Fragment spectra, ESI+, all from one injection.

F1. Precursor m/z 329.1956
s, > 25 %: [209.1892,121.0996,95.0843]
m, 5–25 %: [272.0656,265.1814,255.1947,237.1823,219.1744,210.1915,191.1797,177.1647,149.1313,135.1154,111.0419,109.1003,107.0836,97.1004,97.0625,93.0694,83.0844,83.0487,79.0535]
Tentative: 2-[(1S)-1-carboxyundecyl]-5-oxotetrahydrofuran-2-carboxylic acid (C17H28O6, [M+H]+), CCCCCCCCCCC(C(=O)O)C1(C(=O)O)CCC(=O)O1, or a close isomer. Chain isomers are possible. Compound class: Organic acids and derivatives / Carboxylic acids and derivatives. RT 277 s.
Fragment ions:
  79.0535 C6H7+
  83.0487 C5H7O+
  83.0844 C6H11+
  93.0694 C7H9+
  95.0843 C7H11+
  109.1003 C8H13+
  121.0996 C9H13+
  135.1154 C10H15+
  209.1892 C14H25O+
  237.1823 C15H25O2+
  255.1947 C15H27O3+

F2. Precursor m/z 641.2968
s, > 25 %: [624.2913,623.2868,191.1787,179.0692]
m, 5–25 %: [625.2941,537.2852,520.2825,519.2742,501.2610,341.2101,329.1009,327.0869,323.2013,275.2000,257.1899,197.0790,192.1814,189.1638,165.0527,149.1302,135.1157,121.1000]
Best formula C34H37FN8O4 as [M+H]+; not identified further. RT 307 s.
Fragment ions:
  121.1000 C9H13+
  135.1157 C10H15+
  189.1638 C11H22FO+
  197.0790 C10H13O4+
  257.1899 C15H26FO2+
  275.2000 C15H28FO3+
  323.2013 C22H26FN+•
  327.0869 C16H12FN4O3+
  520.2825 C33H35FN5+
  623.2868 C34H36FN8O3+

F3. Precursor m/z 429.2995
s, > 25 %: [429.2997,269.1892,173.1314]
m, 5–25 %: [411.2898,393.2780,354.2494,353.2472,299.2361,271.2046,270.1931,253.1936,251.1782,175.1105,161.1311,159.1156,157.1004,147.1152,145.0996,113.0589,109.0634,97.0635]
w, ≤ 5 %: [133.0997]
C27H41O4+; most likely C27H40O4 as [M+H]+. No structure assigned. RT 312 s.
Fragment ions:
  97.0635 C6H9O+
  109.0634 C7H9O+
  113.0589 C6H9O2+
  133.0997 C10H13+
  145.0996 C11H13+
  147.1152 C11H15+
  157.1004 C12H13+
  159.1156 C12H15+
  161.1311 C12H17+
  173.1314 C13H17+
  175.1105 C12H15O+
  251.1782 C19H23+
  253.1936 C19H25+
  269.1892 C19H25O+
  271.2046 C19H27O+
  299.2361 C21H31O+
  429.2997 C27H41O4+ (precursor)
Ranked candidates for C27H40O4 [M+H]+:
  CC1C2C(CC3C4CC=C5CC(=O)CCC5(C)C4CCC32C)OC12CCC(C)(O)CO2: 0.05
  CC1C2C(CC3C4CCC5=CC(=O)CCC5(C)C4CCC32C)OC12CCC(C)(CO)O2 (in silico): 0.05
  other: 0.90

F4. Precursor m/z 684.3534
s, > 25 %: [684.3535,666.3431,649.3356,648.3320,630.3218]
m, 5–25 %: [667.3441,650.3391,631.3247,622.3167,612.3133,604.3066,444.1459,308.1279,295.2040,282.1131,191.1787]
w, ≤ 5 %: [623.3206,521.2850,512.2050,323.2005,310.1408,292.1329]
C39H47FN5O5+ fits the precursor and fragments; [M+H]+ of C39H46FN5O5. Structure not assigned. RT 342 s.
Fragment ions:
  282.1131 C15H13FN5+
  292.1329 C16H19FNO3+
  323.2005 C19H28FO3+
  512.2050 C29H27FN5O3+
  521.2850 C33H37N4O2+
  604.3066 C37H39FN5O2+
  612.3133 C35H42N5O5+
  622.3167 C37H41FN5O3+
  630.3218 C39H41FN5O2+
  648.3320 C39H43FN5O3+
  649.3356 C39H45N4O5+
  666.3431 C39H45FN5O4+
  684.3535 C39H47FN5O5+ (precursor)

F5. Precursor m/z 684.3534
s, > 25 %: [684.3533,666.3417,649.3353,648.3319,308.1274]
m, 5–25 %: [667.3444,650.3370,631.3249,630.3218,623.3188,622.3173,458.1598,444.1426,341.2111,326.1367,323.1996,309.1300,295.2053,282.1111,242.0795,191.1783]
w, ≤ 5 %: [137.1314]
Ion C39H47FN5O5+; neutral C39H46FN5O5, RDBE 19; structure open. RT 344 s.
Fragment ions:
  137.1314 C10H17+
  295.2053 C18H28FO2+
  444.1426 C24H19FN5O3+
  458.1598 C25H21FN5O3+
  622.3173 C37H41FN5O3+
  630.3218 C39H41FN5O2+
  648.3319 C39H43FN5O3+
  666.3417 C39H45FN5O4+
  684.3533 C39H47FN5O5+ (precursor)

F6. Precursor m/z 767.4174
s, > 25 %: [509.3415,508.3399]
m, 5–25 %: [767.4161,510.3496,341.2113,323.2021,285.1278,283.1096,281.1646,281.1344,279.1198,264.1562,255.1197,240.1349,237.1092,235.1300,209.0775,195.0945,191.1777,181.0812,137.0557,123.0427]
Unknown. RT 388 s.

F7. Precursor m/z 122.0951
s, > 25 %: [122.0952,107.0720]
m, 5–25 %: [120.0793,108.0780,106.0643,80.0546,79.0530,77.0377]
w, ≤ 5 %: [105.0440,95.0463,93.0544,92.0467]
Composition C8H12N+; not identified further. RT 501 s.
Fragment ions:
  77.0377 C6H5+
  79.0530 C6H7+
  106.0643 C7H8N+
  107.0720 C7H9N+•
  122.0952 C8H12N+ (precursor)

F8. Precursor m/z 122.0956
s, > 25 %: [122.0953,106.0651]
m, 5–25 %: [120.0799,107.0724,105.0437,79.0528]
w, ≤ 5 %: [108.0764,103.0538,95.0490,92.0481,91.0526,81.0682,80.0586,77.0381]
C8H12N+; most likely C8H11N as [M+H]+. No structure assigned. RT 541 s.
Fragment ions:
  77.0381 C6H5+
  79.0528 C6H7+
  91.0526 C7H7+
  92.0481 C6H6N+
  106.0651 C7H8N+
  107.0724 C7H9N+•
  122.0953 C8H12N+ (precursor)
Ranked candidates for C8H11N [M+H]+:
  2,4,6-Trimethylpyridine, Cc1cc(C)nc(C)c1: 0.21
  3,5-Xylidine, Cc1cc(C)cc(N)c1: 0.04
  2,3-Xylidine, Cc1cccc(N)c1C: 0.03
  2,4-Dimethylaniline, Cc1ccc(N)c(C)c1: 0.03
  other: 0.69

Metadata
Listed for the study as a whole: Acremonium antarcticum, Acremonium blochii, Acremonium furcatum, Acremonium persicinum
Instrument: impact HD
Preparation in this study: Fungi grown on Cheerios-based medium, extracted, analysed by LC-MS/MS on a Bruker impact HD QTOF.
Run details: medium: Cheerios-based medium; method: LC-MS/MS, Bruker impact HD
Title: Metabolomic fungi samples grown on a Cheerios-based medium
